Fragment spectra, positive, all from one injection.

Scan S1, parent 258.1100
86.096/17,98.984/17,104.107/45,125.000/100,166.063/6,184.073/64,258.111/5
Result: [M+H]+, C8H20NO6P, C[N+](C)(C)CCOP(=O)([O-])OCC(O)CO, Glycero-3-phosphocholine [level 2]. Elutes at 0.3 min.
Peaks: m/z 86.096 C5H12N+ | m/z 98.984 H4O4P+ | m/z 104.107 C5H14NO+ choline | m/z 125.000 C2H6O4P+ | m/z 166.063 C5H13NO3P+ (*P(=O)([O-])OCC[N+](C)(C)C) | m/z 184.073 C5H15NO4P+ phosphocholine head group | m/z 258.111 C8H21NO6P+ (precursor)

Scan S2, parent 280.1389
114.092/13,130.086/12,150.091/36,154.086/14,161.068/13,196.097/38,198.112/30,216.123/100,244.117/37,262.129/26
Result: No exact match. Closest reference: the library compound, CC(C)(C)C(N)C(=O)OCC(=O)C(O)C(O)C(O)CO ([M+H]+ 294.1547), shifted by -14.0157 (-CH2). Formula C11H21NO7, [M+H]+. The scaffold is a hypothesis. Elutes at 0.3 min.
Peaks: m/z 114.092 C6H12NO+ | m/z 130.086 C6H12NO2+ | m/z 150.091 C9H12NO+ | m/z 154.086 C8H12NO2+ | m/z 196.097 C10H14NO3+ loss of CH8O4 | m/z 198.112 C10H16NO3+ loss of CH6O4 | m/z 216.123 C10H18NO4+ loss of CH2O2 + H2O | m/z 244.117 C11H18NO5+ loss of 2 H2O | m/z 262.129 C11H20NO6+ loss of H2O

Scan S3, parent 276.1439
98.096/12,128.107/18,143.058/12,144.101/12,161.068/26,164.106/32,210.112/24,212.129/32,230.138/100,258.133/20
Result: The ion is C12H22NO6+. Likely class: Carboxylic acids and derivatives. Estimated probability 1.00. Elutes at 0.3 min.
Chance of each structure for C12H23NO7 [M+H-H2O]+: CC(C)CC(NCC(=O)C(O)C(O)C(O)CO)C(=O)O: 0.18 | CC(C)CC(NC(C=O)C(O)C(O)C(O)CO)C(=O)O: 0.16 | other: 0.66
Peaks: m/z 98.096 C6H12N+ | m/z 128.107 C7H14NO+ | m/z 144.101 C7H14NO2+ | m/z 164.106 C10H14NO+ | m/z 210.112 C11H16NO3+ loss of CH6O3 | m/z 230.138 C11H20NO4+ loss of CH2O2 | m/z 258.133 C12H20NO5+ loss of H2O

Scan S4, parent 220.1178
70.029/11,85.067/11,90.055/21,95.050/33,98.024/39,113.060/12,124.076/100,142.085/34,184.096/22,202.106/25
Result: C9H17NO5, [M+H]+: pantothenic acid or an isomer (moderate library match). C(C)(C)(CO)C(O)C(=O)NCCC(=O)O. Elutes at 0.5 min.
Peaks: m/z 70.029 C3H4NO+ | m/z 90.055 C3H8NO2+ | m/z 98.024 C4H4NO2+ | m/z 113.060 C6H9O2+ | m/z 124.076 C7H10NO+ loss of C2H8O4 | m/z 142.085 C7H12NO2+ loss of C2H6O3 | m/z 184.096 C9H14NO3+ loss of 2 H2O | m/z 202.106 C9H16NO4+ loss of H2O

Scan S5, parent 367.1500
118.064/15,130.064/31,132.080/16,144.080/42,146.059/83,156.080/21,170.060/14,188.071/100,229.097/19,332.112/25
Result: Neutral formula C17H22N2O7 ([M+H]+); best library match 1-beta-D-Glucopyranosyl-L-tryptophan, SMILES NC(Cc1cn(C2OC(CO)C(O)C(O)C2O)c2ccccc12)C(=O)O. Elutes at 0.8 min.
Peaks: m/z 118.064 C8H8N+ | m/z 130.064 C9H8N+ indolylmethyl (quinolinium) | m/z 132.080 C9H10N+ | m/z 144.080 C10H10N+ | m/z 146.059 C9H8NO+ | m/z 156.080 C11H10N+ | m/z 170.060 C11H8NO+ | m/z 188.071 C11H10NO2+ | m/z 229.097 C13H13N2O2+ | m/z 332.112 C17H18NO6+ loss of H2O + NH3

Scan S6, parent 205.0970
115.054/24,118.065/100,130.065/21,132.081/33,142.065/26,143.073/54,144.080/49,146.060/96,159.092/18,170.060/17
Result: Putatively Tryptophan (C11H12N2O2, [M+H]+): NC(Cc1c[nH]c2ccccc12)C(=O)O. Elutes at 0.8 min.
Peaks: m/z 115.054 C9H7+ loss of C2H6N2O2 | m/z 118.065 C8H8N+ (*c1c[nH]c2ccccc12) | m/z 130.065 C9H8N+ indolylmethyl (quinolinium) | m/z 132.081 C9H10N+ (*Cc1c[nH]c2ccccc12) | m/z 142.065 C10H8N+ loss of CH5NO2 | m/z 143.073 C10H9N+• | m/z 144.080 C10H10N+ loss of CH3NO2 | m/z 146.060 C9H8NO+ loss of C2H5NO | m/z 159.092 C10H11N2+ tryptophan immonium | m/z 170.060 C11H8NO+ loss of H2O + NH3

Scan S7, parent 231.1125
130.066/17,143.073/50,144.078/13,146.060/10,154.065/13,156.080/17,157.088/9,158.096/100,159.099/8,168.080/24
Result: Neutral formula C13H14N2O2 ([M+H]+); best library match Tetrahydroharman-3-carboxylic acid, SMILES CC1NC(C(=O)O)Cc2c1[nH]c1ccccc21. (Harmala alkaloids). Elutes at 1.8 min.
Peaks: m/z 130.066 C9H8N+ indolylmethyl (quinolinium) | m/z 143.073 C10H9N+• | m/z 146.060 C9H8NO+ loss of C4H7NO | m/z 154.065 C11H8N+ loss of C2H7NO2 | m/z 156.080 C11H10N+ loss of C2H5NO2 | m/z 158.096 C11H12N+ loss of C2H3NO2 | m/z 168.080 C12H10N+ loss of CH5NO2

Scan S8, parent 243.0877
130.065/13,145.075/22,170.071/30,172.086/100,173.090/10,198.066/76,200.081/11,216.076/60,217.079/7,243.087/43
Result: Level 2: lumichrome | C12H10N4O2 | [M+H]+ | c1(C)cc2nc3c(O)nc(O)nc3nc2cc1C. Compound class: Organoheterocyclic compounds > Pteridines and derivatives. Elutes at 4.0 min.
Peaks: m/z 130.065 C9H8N+ | m/z 145.075 C9H9N2+ loss of C3H2N2O2 | m/z 170.071 C10H8N3+ loss of C2H3NO2 | m/z 172.086 C10H10N3+ loss of C2HNO2 | m/z 198.066 C11H8N3O+ loss of CH3NO | m/z 200.081 C11H10N3O+ loss of HNCO | m/z 216.076 C11H10N3O2+ loss of HCN | m/z 243.087 C12H11N4O2+ (precursor)

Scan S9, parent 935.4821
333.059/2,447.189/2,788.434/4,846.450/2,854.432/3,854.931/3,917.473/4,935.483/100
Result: Unknown. Elutes at 4.3 min.

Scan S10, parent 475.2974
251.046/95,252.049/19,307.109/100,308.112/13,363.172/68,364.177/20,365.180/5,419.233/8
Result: Likely formula C28H43O4P ([M+H]+, ion C28H44O4P+). Estimated probability 0.90. Elutes at 8.2 min.
Chance of each structure for C28H43O4P [M+H]+: bis(2,4-ditert-butylphenyl) hydrogen phosphate, CC(C)(C)c1ccc(OP(=O)(O)Oc2ccc(C(C)(C)C)cc2C(C)(C)C)c(C(C)(C)C)c1: 0.30 | bis(2,6-ditert-butylphenyl) hydrogen phosphate, CC(C)(C)c1cccc(C(C)(C)C)c1OP(=O)(O)Oc1c(C(C)(C)C)cccc1C(C)(C)C: 0.07 | CC(C)(C)CC(C)(C)c1ccc(OP(=O)(O)Oc2ccc(C(C)(C)CC(C)(C)C)cc2)cc1: 0.04 | bis(3,5-ditert-butylphenyl) hydrogen phosphate, CC(C)(C)c1cc(OP(=O)(O)Oc2cc(C(C)(C)C)cc(C(C)(C)C)c2)cc(C(C)(C)C)c1: 0.03 | other: 0.56
Peaks: m/z 251.046 C12H12O4P+ | m/z 307.109 C16H20O4P+ | m/z 363.172 C20H28O4P+ | m/z 419.233 C24H36O4P+ loss of C4H8

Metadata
Source given for the study: food metagenome
Acquired on: maXis
Extract: ethanol
Method: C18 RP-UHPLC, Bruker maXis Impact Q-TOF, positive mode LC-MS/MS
Material: food and beverage
Data set: Global Foodomics dataset 3500
